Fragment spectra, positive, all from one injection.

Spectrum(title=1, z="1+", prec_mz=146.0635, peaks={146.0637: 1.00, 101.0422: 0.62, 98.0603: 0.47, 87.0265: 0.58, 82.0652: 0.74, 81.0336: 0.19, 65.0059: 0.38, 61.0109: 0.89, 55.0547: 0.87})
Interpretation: Composition C6H12NOS+; not identified further. It comes off at 472 s. CE 30.
Assigned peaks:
- 55.0547: C4H7+ (loss of C2H5NOS)
- 61.0109: C2H5S+ (loss of C4H7NO)
- 65.0059: CH5OS+ (loss of C5H7N)
- 81.0336: C5H5O+ (loss of CH7NS)
- 82.0652: C5H8N+ (loss of CH4OS)
- 87.0265: C4H7S+ (loss of C2H5NO)
- 98.0603: C5H8NO+ (loss of CH4S)
- 101.0422: C5H9S+ (loss of CH3NO)
- 146.0637: C6H12NOS+ (precursor)

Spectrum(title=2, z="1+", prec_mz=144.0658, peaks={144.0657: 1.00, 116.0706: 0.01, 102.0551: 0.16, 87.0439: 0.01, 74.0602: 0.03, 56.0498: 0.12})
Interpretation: Composition C6H10NO3+; not identified further. It comes off at 472 s. CE 30.
Assigned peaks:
- 56.0498: C3H6N+ (loss of C3H4O3)
- 74.0602: C3H8NO+ (loss of C3H2O2)
- 87.0439: C4H7O2+ (loss of C2H3NO)
- 102.0551: C4H8NO2+ (loss of C2H2O)
- 116.0706: C5H10NO2+ (loss of CO)
- 144.0657: C6H10NO3+ (precursor)

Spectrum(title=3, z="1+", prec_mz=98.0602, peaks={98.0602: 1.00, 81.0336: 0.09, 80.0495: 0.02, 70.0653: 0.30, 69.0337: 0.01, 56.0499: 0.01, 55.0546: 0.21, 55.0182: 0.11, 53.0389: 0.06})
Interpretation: Composition C5H8NO+; not identified further. Possibly formed in the source. It comes off at 472 s. CE 30.
Assigned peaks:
- 53.0389: C4H5+ (loss of CH3NO)
- 55.0182: C3H3O+ (loss of C2H5N)
- 55.0546: C4H7+ (loss of HNCO)
- 70.0653: C4H8N+ (loss of CO)
- 80.0495: C5H6N+ (loss of H2O)
- 81.0336: C5H5O+ (loss of NH3)
- 98.0602: C5H8NO+ (precursor)

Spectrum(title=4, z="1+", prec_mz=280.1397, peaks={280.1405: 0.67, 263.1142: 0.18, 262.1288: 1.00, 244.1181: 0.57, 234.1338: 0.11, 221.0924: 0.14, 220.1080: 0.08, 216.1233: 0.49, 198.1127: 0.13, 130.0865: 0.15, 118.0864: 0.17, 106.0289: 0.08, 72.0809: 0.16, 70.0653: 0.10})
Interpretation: Tentative composition C11H22NO7+. This ion alone may not settle the call. It comes off at 473 s. CE 30.
Assigned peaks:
- 70.0653: C4H8N+
- 72.0809: C4H10N+
- 106.0289: C6H4NO+
- 118.0864: C5H12NO2+
- 130.0865: C6H12NO2+
- 198.1127: C10H16NO3+ (loss of CH6O4)
- 216.1233: C10H18NO4+ (loss of CH2O2 + H2O)
- 234.1338: C10H20NO5+ (loss of CH2O2)
- 244.1181: C11H18NO5+ (loss of 2 H2O)
- 262.1288: C11H20NO6+ (loss of H2O)
- 280.1405: C11H22NO7+ (precursor)

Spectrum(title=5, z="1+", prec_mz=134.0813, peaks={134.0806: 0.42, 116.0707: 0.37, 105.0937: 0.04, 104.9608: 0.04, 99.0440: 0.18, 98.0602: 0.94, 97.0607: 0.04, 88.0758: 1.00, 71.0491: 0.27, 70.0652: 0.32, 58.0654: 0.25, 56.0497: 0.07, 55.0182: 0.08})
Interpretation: Likely formula C5H11NO3 ([M+H]+, ion C5H12NO3+). It comes off at 473 s. CE 30.
Assigned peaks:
- 55.0182: C3H3O+ (loss of C2H9NO2)
- 56.0497: C3H6N+ (loss of C2H6O3)
- 58.0654: C3H8N+ (loss of C2H4O3)
- 70.0652: C4H8N+ (loss of CH2O2 + H2O)
- 71.0491: C4H7O+ (loss of CH5NO2)
- 88.0758: C4H10NO+ (loss of CH2O2)
- 98.0602: C5H8NO+ (loss of 2 H2O)
- 99.0440: C5H7O2+ (loss of H2O + NH3)
- 116.0707: C5H10NO2+ (loss of H2O)
- 134.0806: C5H12NO3+ (precursor)
Ranked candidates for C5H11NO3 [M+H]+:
- 6% 2-Amino-4-hydroxy-3-methylbutanoic acid, CC(CO)C(N)C(=O)O
- 6% CC(C)(O)C(N)C(=O)O
- 4% CCC(O)C(N)C(=O)O
- 84% not listed

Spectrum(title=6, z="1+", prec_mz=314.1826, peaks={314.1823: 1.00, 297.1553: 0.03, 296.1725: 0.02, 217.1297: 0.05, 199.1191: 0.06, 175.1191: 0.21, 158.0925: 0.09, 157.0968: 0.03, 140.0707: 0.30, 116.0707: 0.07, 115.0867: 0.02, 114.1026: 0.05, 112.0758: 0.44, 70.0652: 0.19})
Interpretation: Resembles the [M+H]+ spectrum of a known compound (CCC=CC(=O)NC(CCCNC(=N)N)C(=O)O, m/z 257.1608); the precursor differs by +C2H3NO. (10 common, 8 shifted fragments) So [M+H]+ of C13H23N5O4. The link is tentative. It comes off at 473 s. CE 30.
Assigned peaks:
- 70.0652: C4H8N+
- 112.0758: C6H10NO+
- 114.1026: C5H12N3+
- 115.0867: C5H11N2O+
- 116.0707: C5H10NO2+
- 140.0707: C7H10NO2+
- 157.0968: C7H13N2O2+
- 158.0925: C6H12N3O2+
- 175.1191: C6H15N4O2+
- 296.1725: C13H22N5O3+ (loss of H2O)
- 297.1553: C13H21N4O4+ (loss of NH3)
- 314.1823: C13H24N5O4+ (precursor)

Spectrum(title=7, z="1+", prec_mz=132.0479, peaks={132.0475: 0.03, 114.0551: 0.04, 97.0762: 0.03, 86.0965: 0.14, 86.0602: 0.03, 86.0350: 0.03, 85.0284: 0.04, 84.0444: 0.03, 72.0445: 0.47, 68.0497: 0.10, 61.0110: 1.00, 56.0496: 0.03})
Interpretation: Composition C5H10NOS+; not identified further. It comes off at 474 s. CE 30.
Assigned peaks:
- 61.0110: C2H5S+ (loss of C3H5NO)
- 68.0497: C4H6N+ (loss of CH4OS)
- 72.0445: C3H6NO+ (loss of C2H4S)
- 132.0475: C5H10NOS+ (precursor)

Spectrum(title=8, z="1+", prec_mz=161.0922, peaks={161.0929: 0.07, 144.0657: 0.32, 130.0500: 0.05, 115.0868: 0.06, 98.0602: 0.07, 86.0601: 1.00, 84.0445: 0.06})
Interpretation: Likely formula C6H12N2O3 ([M+H]+, ion C6H13N2O3+). It comes off at 474 s. CE 30.
Assigned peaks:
- 84.0445: C4H6NO+ (loss of C2H7NO2)
- 86.0601: C4H8NO+ (loss of C2H5NO2)
- 98.0602: C5H8NO+ (loss of CH5NO2)
- 115.0868: C5H11N2O+ (loss of CH2O2)
- 130.0500: C5H8NO3+ (loss of CH5N)
- 144.0657: C6H10NO3+ (loss of NH3)
- 161.0929: C6H13N2O3+ (precursor)
Ranked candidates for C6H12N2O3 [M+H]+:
- 13% 2-[(4-amino-4-oxobutyl)amino]acetic acid, NC(=O)CCCNCC(=O)O
- 87% not listed

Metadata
Sample origin: Arabidopsis thaliana
Instrument: Thermo Q Exactive HF hybrid Orbitrap
Method: HILIC amide, positive mode
Material: plant tissue
Project: Arabidopsis Nit1 knockout metabolomics
